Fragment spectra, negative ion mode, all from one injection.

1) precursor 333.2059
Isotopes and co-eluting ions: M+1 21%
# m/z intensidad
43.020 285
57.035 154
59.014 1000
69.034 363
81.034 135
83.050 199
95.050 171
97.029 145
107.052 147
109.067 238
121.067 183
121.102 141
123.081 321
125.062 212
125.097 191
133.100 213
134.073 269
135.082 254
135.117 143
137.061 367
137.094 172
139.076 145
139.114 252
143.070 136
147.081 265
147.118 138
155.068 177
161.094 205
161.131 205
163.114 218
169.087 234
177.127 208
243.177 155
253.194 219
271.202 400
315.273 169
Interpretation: C20H29O4-; most likely C20H30O4 as [M-H]-. No structure assigned. Estimated probability 0.96. Retention 0.7 min. CE 30.
Peak formulas, by exact mass: 43.020 C2H3O- | 57.035 C3H5O- | 59.014 C2H3O2- | 69.034 C4H5O- | 81.034 C5H5O- | 83.050 C5H7O- | 95.050 C6H7O- | 97.029 C5H5O2- | 109.067 C7H9O- | 121.067 C8H9O- | 121.102 C9H13- | 123.081 C8H11O- | 125.062 C7H9O2- | 125.097 C8H13O- | 133.100 C10H13- | 135.082 C9H11O- | 135.117 C10H15- | 137.061 C8H9O2- | 139.076 C8H11O2- | 139.114 C9H15O- | 143.070 C7H11O3- | 147.081 C10H11O- | 147.118 C11H15- | 163.114 C11H15O- | 169.087 C9H13O3- | 177.127 C12H17O- | 243.177 C17H23O- (C3H6O3 lost) | 253.194 C19H25- (CH4O4 lost)

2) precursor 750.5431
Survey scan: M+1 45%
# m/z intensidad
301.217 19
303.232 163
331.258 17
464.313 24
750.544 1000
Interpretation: Lipid PE O-38:5 (C43H78NO7P, [M-H]-); chains and positions are not fixed. Estimated probability 0.91. Retention 0.7 min. CE 30.
Peak formulas, by exact mass: 301.217 C20H29O2- | 303.232 C20H31O2- | 464.313 C23H47NO6P- | 750.544 C43H77NO7P- precursor

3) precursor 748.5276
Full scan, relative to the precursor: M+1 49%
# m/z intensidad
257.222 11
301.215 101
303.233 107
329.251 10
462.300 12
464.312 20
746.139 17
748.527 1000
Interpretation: The ion is C43H75NO7P-. Likely class: Glycerophospholipids. Estimated probability 1.00. Retention 0.7 min. CE 30.
Peak formulas, by exact mass: 301.215 C20H29O2- | 303.233 C20H31O2- | 329.251 C22H33O2- | 462.300 C23H45NO6P- | 464.312 C23H47NO6P- | 748.527 C43H75NO7P- precursor

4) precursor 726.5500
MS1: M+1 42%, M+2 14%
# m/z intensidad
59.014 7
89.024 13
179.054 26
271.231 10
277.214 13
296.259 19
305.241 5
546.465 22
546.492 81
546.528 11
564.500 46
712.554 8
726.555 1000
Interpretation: C41H76NO9-; most likely C41H77NO9 as [M-H]-. No structure assigned. Likely class: Sphingolipids. Estimated probability 0.93. Retention 0.7 min. CE 30.
Peak formulas, by exact mass: 59.014 C2H3O2- | 89.024 C3H5O3- | 277.214 C18H29O2- | 296.259 C18H34NO2- | 546.465 C38H60NO- | 546.492 C35H64NO3- | 546.528 C36H68NO2- | 564.500 C35H66NO4- | 726.555 C41H76NO9- precursor

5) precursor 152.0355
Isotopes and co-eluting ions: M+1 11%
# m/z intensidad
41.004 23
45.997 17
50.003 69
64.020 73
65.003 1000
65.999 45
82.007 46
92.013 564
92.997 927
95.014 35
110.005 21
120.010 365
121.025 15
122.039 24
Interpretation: The ion is C7H6NO3-. Estimated probability 1.00. Retention 0.7 min. CE 30.
Peak formulas, by exact mass: 50.003 C3N- | 64.020 C4H2N- (C3H4O3 lost) | 65.003 C4HO- (C3H5NO2 lost) | 65.999 C3NO- (C4H6O2 lost)

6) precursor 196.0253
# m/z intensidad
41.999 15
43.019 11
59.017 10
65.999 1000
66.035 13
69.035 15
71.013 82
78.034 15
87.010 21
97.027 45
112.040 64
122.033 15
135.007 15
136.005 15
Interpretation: C8H6NO5- fits the precursor and fragments; [M-H]- of C8H7NO5. Structure not assigned. Retention 0.8 min. CE 30.
Peak formulas, by exact mass: 65.999 C3NO- | 71.013 C3H3O2- | 112.040 C5H6NO2- (C3O3 lost)

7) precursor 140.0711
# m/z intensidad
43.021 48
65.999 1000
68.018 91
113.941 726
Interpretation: C7H10NO2-; most likely C7H11NO2 as [M-H]-. No structure assigned. Estimated probability 0.90. Retention 0.8 min. CE 30.
Peak formulas, by exact mass: 65.999 C3NO- (C4H10O lost)
Candidates for C7H11NO2 [M-H]-, with the chance of each: butyl 2-cyanoacetate, CCCCOC(=O)CC#N, p=0.28 | 3-butyl-4H-1,2-oxazol-5-one, CCCCC1=NOC(=O)C1, p=0.08 | 3,4-diethyl-2H-1,2-oxazol-5-one, CCc1[nH]oc(=O)c1CC, p=0.04 | not listed, p=0.60

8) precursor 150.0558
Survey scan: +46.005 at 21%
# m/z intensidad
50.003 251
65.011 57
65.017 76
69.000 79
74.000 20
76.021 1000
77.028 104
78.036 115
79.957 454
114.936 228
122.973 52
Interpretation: The ion is C8H8NO2-. Estimated probability 0.94. Retention 0.8 min. CE 30.
Peak formulas, by exact mass: 50.003 C3N- | 69.000 C3HO2- (C5H7N lost) | 78.036 C5H4N- (C3H4O2 lost)

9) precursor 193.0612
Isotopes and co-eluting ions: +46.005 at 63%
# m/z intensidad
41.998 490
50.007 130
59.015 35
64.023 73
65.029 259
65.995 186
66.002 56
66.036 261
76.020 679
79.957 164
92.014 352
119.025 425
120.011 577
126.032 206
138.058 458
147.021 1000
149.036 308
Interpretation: Best ion formula, uncertain: C9H9N2O3-. Estimated probability 0.89. Retention 0.8 min. CE 30.
Peak formulas, by exact mass: 41.998 CNO- | 66.036 C4H4N- | 149.036 C7H5N2O2- (C2H4O lost)

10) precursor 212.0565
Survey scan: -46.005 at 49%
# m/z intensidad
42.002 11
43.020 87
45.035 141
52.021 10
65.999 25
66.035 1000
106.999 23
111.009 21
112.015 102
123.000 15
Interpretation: The ion is C9H10NO5-. Estimated probability 0.97. Retention 0.8 min. CE 30.
Peak formulas, by exact mass: 43.020 C2H3O- | 45.035 C2H5O- | 66.035 C4H4N-

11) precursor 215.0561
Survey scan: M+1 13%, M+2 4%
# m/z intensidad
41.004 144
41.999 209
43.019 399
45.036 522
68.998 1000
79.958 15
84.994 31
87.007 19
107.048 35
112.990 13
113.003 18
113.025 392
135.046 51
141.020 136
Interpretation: Level 4: C9H11O6-. Retention 0.8 min. CE 30.
Peak formulas, by exact mass: 41.004 C2HO- | 43.019 C2H3O- | 45.036 C2H5O- | 68.998 C3HO2- | 113.025 C5H5O3- | 135.046 C8H7O2- (CH4O4 lost) | 141.020 C6H5O4- (C3H6O2 lost)

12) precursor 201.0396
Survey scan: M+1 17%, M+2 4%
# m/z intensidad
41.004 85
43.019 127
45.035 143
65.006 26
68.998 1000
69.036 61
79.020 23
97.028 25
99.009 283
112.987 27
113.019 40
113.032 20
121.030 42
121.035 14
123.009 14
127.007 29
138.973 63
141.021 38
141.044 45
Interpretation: Best ion formula, uncertain: C8H9O6-. Estimated probability 0.51. Retention 0.8 min. CE 30.
Peak formulas, by exact mass: 41.004 C2HO- | 43.019 C2H3O- | 45.035 C2H5O- | 68.998 C3HO2- | 69.036 C4H5O- | 99.009 C4H3O3- | 121.030 C7H5O2- (CH4O4 lost)

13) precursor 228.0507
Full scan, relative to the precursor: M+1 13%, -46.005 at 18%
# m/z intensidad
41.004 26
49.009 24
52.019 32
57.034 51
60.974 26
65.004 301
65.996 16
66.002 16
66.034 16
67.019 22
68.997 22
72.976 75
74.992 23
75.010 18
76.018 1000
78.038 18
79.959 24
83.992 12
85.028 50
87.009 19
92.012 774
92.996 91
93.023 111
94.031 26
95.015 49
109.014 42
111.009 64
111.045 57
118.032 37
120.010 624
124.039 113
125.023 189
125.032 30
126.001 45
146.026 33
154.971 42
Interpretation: Best ion formula, uncertain: C9H10NO6-. This ion alone may not settle the call. Estimated probability 0.64. Retention 0.8 min. CE 30.
Peak formulas, by exact mass: 57.034 C3H5O- | 65.004 C4HO- | 85.028 C4H5O2- | 95.015 C5H3O2- | 109.014 C2H5O5- | 111.009 C5H3O3- | 111.045 C6H7O2- | 124.039 C6H6NO2- | 125.023 C6H5O3-

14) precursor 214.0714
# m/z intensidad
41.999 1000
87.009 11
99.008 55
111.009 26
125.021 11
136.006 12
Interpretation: Precursor ion composition C9H12NO5-; no structure assigned. Retention 0.8 min. CE 30.
Peak formulas, by exact mass: 41.999 CNO- | 99.008 C4H3O3-

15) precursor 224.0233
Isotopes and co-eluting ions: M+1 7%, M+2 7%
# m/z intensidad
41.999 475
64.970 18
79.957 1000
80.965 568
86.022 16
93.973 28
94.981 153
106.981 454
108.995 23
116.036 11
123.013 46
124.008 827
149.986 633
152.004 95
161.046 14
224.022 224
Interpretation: The ion is C6H10NO6S-. Likely class: Carboxylic acids and derivatives. Estimated probability 0.95. Retention 0.8 min. CE 30.
Peak formulas, by exact mass: 41.999 CNO- | 80.965 HO3S- | 94.981 CH3O3S- | 106.981 C2H3O3S- | 123.013 C3H7O3S- | 124.008 C2H6NO3S- | 149.986 C3H4NO4S- (C3H6O2 lost) | 152.004 C3H6NO4S- (C3H4O2 lost) | 224.022 C6H10NO6S- precursor

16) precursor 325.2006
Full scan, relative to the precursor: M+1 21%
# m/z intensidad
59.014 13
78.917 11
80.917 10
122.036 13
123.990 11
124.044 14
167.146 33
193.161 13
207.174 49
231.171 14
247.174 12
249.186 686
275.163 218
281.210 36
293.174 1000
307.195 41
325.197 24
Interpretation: The ion is C18H29O5-. Estimated probability 1.00. Retention 0.9 min. CE 30.
Peak formulas, by exact mass: 207.174 C14H23O- | 249.186 C16H25O2- (C2H4O3 lost) | 275.163 C17H23O3- (CH6O2 lost) | 293.174 C17H25O4- (CH4O lost)

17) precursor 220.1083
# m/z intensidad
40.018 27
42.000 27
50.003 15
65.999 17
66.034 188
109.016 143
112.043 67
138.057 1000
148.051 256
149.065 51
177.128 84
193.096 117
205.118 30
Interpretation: Formula C11H15N3O2 ([M-H]-), rings plus double bonds: 6. No structure assigned. Retention 0.9 min. CE 30.
Peak formulas, by exact mass: 66.034 C4H4N- | 138.057 C7H8NO2- (C4H6N2 lost) | 148.051 C7H6N3O- (C4H8O lost) | 193.096 C10H13N2O2- (HCN lost)

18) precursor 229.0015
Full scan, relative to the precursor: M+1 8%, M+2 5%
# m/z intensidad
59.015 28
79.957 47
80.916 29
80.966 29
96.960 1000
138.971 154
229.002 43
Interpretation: C5H9O8S-; most likely C5H10O8S as [M-H]-. No structure assigned. Estimated probability 0.99. Retention 0.9 min. CE 30.
Peak formulas, by exact mass: 96.960 HO4S- | 138.971 C2H3O5S- (C3H6O3 lost) | 229.002 C5H9O8S- precursor
Candidates for C5H10O8S [M-H]-, with the chance of each: O=S(=O)(O)OCC1OC(O)C(O)C1O, p=0.29 | O=C(CO)C(O)C(O)COS(=O)(=O)O (in silico), p=0.08 | O=S(=O)(O)OC1OC(CO)C(O)C1O, p=0.04 | not listed, p=0.59

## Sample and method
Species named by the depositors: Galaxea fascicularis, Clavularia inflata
Instrument: ABI Sciex 6600 TripleTOF
Preparation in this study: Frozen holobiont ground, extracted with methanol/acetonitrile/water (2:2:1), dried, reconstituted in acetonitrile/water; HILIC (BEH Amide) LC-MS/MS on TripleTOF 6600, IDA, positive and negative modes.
Time: 72 h
Method: HILIC, negative mode
Treatment: control (27 °C)
Material: whole coral holobiont
Run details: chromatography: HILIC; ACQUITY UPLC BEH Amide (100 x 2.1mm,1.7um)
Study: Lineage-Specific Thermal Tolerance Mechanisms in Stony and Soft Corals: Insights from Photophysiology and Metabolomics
